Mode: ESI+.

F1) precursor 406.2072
# big peaks
149.0984, 191.1053 [C12H15O2+], 209.1190 [C15H15N+•]
# mid-size peaks
109.1016 [C8H13+], 119.0845 [C9H11+], 123.1185, 124.1224, 131.0850 [C10H11+], 133.0647 [C9H9O+], 137.0588 [C8H9O2+], 145.0291 [C9H5O2+], 145.1013 [C11H13+], 163.1089, 165.0940, 167.1092, 174.1019, 192.1089, 207.0649 [C11H11O4+ loss of C7H21NO5], 207.1372 [C13H19O2+ loss of C5H13NO7], 227.1275 [C12H19O4+ loss of C6H13NO5], 245.0425
# small peaks
107.0863 [C8H11+], 117.0706 [C9H9+], 137.0949 [C9H13O+], 151.0753 [C9H11O2+], 167.0735 [C12H9N+•], 173.0839 [C11H11NO+•], 208.1436
Interpretation: Composition C18H32NO9+; not identified further. (p = 0.95). It comes off at 146 s.

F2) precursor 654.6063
# big peaks
262.2540 [C18H32N+], 280.2652, 298.2743 [C18H36NO2+], 618.5788 [C40H76NO3+ loss of 2 H2O], 636.5901 [C40H78NO4+ loss of H2O], 637.6064
# mid-size peaks
97.1017 [C7H13+], 133.1008 [C10H13+], 245.2279, 263.2380 [C18H31O+], 281.2687, 299.2722 [C22H35+], 654.5988 [C40H80NO5+ precursor]
# small peaks
112.0747 [C6H10NO+], 121.0982, 123.0801 [C8H11O+], 126.0884, 151.1086, 161.1309, 175.1497, 187.0349, 250.2527 [C17H32N+], 268.2550, 316.2848 [C18H38NO3+], 338.3452, 356.3529 [C22H46NO2+], 638.6017, 651.5145
Interpretation: Ion C40H80NO5+, likely [M+H]+ of C40H79NO5; structure open. Likely class: Sphingolipids. (p = 0.95). It comes off at 647 s.

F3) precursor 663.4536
# big peaks
495.2651 [C30H40O4P+ loss of C12H24]
# mid-size peaks
439.2038 [C26H32O4P+], 496.2684, 551.3284 [C34H48O4P+ loss of C8H16], 552.3289, 607.3880 [C38H56O4P+ loss of C4H8]
# small peaks
383.1407 [C22H24O4P+], 384.1367, 440.2048, 497.2765, 553.3332, 608.3992 [C38H57O4P+•], 663.4507 [C42H64O4P+ precursor]
Interpretation: Putatively Tris(2,4-di-tert-butylphenyl)phosphate (C42H63O4P, [M+H]+): CC(C)(C)c1ccc(OP(=O)(Oc2ccc(C(C)(C)C)cc2C(C)(C)C)Oc2ccc(C(C)(C)C)cc2C(C)(C)C)c(C(C)(C)C)c1. It comes off at 620 s.

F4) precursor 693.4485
# big peaks
573.4843 [C35H66NaO4+ loss of C2HO4P], 595.4699 [C37H64NaO4+ loss of H3PO4]
# mid-size peaks
574.4910, 596.4779 [C37H65NaO4+•], 693.4429 [C37H67NaO8P+ precursor]
# small peaks
95.0846 [C7H11+], 110.1045, 111.1203, 120.9668, 133.0982, 137.1402, 149.1418, 205.1328, 205.1652, 239.2353 [C16H31O+], 243.2142, 283.2611 [C18H35O2+], 311.2809, 391.2945, 433.2281, 437.2143, 455.2517, 571.4652, 575.4897, 576.5057, 597.4817, 598.5146, 691.4297
Interpretation: [M+Na]+ of PA 34:3, C37H67O8P. (p = 0.91). It comes off at 692 s.

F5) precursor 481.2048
# big peaks
437.2145 [C21H34NaO8+ loss of CO2], 481.2038 [C22H34NaO10+ precursor]
# mid-size peaks
395.2046 [C19H32NaO7+ loss of C3H2O3], 438.2175
# small peaks
109.1023, 135.1191, 175.1483 [C13H19+], 185.0431, 193.1559, 211.1696, 227.0556, 233.1517 [C13H22NaO2+], 234.1557, 271.0438 [C11H11O8+], 275.1602 [C15H24NaO3+], 327.1511, 377.1957 [C21H29O6+ loss of CH5NaO4], 378.1935, 396.2059, 397.2085, 411.1680, 412.1765, 419.2050 [C21H32NaO7+ loss of CH2O3], 429.1796, 439.2142, 453.1855, 463.1964, 479.2240
Interpretation: Ion C22H34NaO10+, likely [M+Na]+ of C22H34O10; structure open. (p = 0.92). It comes off at 215 s.

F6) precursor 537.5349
# big peaks
282.2801 [C18H36NO+]
# mid-size peaks
281.2892
# small peaks
253.2641 [C16H33N2+], 283.2857, 283.7415, 299.2197, 299.3154, 310.3066
Interpretation: Ion C34H69N2O2+, likely [M+H]+ of C34H68N2O2; structure open. (p = 0.97). It comes off at 627 s.
Chance of each structure for C34H68N2O2 [M+H]+: N-[2-(hexadecanoylamino)ethyl]hexadecanamide, CCCCCCCCCCCCCCCC(=O)NCCNC(=O)CCCCCCCCCCCCCCC (0.50); not listed (0.50)

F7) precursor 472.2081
# big peaks
208.0954 [C11H14NO3+], 265.1186 [C13H17N2O4+]
# mid-size peaks
180.1029, 249.1076 [C9H17N2O6+]
# small peaks
105.0723, 111.0940, 154.0834, 162.0927, 168.0770 [C7H10N3O2+], 177.0540 [C10H9O3+], 181.0937, 205.0887, 209.0412 [C5H9N2O7+], 209.1006, 223.0600 [C11H11O5+], 247.0215, 266.1248, 282.1080, 287.0608, 289.1168 [C15H17N2O4+ loss of C9H13NO3], 291.1338 [C15H19N2O4+ loss of C9H11NO3], 317.1148 [C21H17O3+ loss of C3H13N3O4], 319.1267 [C16H19N2O5+ loss of C8H11NO2], 333.1442 [C17H21N2O5+ loss of C7H9NO2], 436.1869 [C24H26N3O5+ loss of 2 H2O], 437.1852, 454.1954 [C24H28N3O6+ loss of H2O], 472.2141
Interpretation: Composition C24H30N3O7+; not identified further. (p = 0.94). It comes off at 166 s.

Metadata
Organism or sample type: Acer (maple)
MS platform: maXis
Material: maple leaves
Method: maXis Q-TOF, C18, positive ESI
Extract: DCM:MeOH 2:1
Dataset: 3DAtta texana fungus garden
Tags: Atta texana, Fungus-growing Atta texana
